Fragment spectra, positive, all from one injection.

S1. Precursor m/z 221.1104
58.0660   3.3 "C3H8N+"
90.0379   18.2 "C3H8NS+"
91.0548   2.2 "C7H7+"
105.0704   2.9 "C8H9+"
112.1126   2.7 "C7H14N+"
146.0605   3.4
147.0639   9.7
147.0921   2.8 "C9H11N2+ (C3H6S lost)"
164.0535   4.7 "C9H10NS+ (C3H7N lost)"
221.1113   100.0 "precursor"
Interpretation: C12H16N2S, seen as [M+H]+; assigned to Xylazine, Cc1cccc(C)c1NC1=NCCCS1. Likely class: Benzene and substituted derivatives. It comes off at 2.5 min.
Structure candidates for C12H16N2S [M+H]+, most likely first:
- Xylazine, Cc1cccc(C)c1NC1=NCCCS1, p=93%
- something else, p=7%

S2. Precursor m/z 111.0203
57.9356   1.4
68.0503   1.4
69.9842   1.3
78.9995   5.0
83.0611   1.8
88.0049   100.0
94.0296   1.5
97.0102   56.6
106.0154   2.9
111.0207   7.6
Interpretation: No confident match or formula. It comes off at 2.5 min.

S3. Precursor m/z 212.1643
55.0552   23.3 "C4H7+"
67.0551   18.0 "C5H7+"
69.0707   39.5 "C5H9+"
81.0707   27.0 "C6H9+"
83.0862   42.7 "C6H11+"
93.0706   24.9 "C7H9+"
107.0861   20.3 "C8H11+"
149.1328   42.6 "C11H17+ (CH5NO2 lost)"
166.1596   57.4 "C11H20N+ (CH2O2 lost)"
212.1650   100.0 "precursor"
Interpretation: Level 3: related to the [M+H-H2O]+ ion of Dodecanedioic acid, O=C(O)CCCCCCCCCCC(=O)O, with +HN -O (-0.9840 Da). Ion formula C12H22NO2+. Most simply O replaced by NH (such as acid to amide), position undetermined. Treat the relationship as a lead only. It comes off at 2.5 min.

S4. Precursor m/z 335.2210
55.0551   84.4 "C4H7+"
81.0342   23.7
83.0498   52.6 "C5H7O+"
91.0549   24.0 "C7H7+"
101.0603   100.0 "C5H9O2+"
111.0445   69.9 "C6H7O2+"
121.0652   27.1 "C8H9O+"
129.0550   46.9 "C6H9O3+"
147.0807   30.0 "C10H11O+"
317.2112   29.6
Interpretation: Level 3: related to the [M+H]+ ion of a known compound, CCC=CCC(O)C=CC1C(O)CC2OC(=CCCCC(=O)O)CC21, with -O (-15.9949 Da). That gives C20H30O4 ([M+H]+). Likely change: one oxygen fewer (a deoxy form). The formula is firmer than the structure. It comes off at 2.5 min.

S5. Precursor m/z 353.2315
55.0551   67.7 "C4H7+"
83.0499   51.0 "C5H7O+"
91.0549   31.7 "C7H7+"
93.0705   25.5 "C7H9+"
101.0603   100.0 "C5H9O2+"
111.0446   90.2 "C6H7O2+"
129.0550   44.2 "C6H9O3+"
181.0864   23.6 "C10H13O3+"
189.1643   26.3 "C14H21+"
317.2115   49.7 "C20H29O3+ (2 H2O lost)"
Interpretation: Composition C20H33O5+; not identified further. It comes off at 2.5 min.

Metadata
Instrument: Q Exactive Plus
Run type: pooled QC
Method: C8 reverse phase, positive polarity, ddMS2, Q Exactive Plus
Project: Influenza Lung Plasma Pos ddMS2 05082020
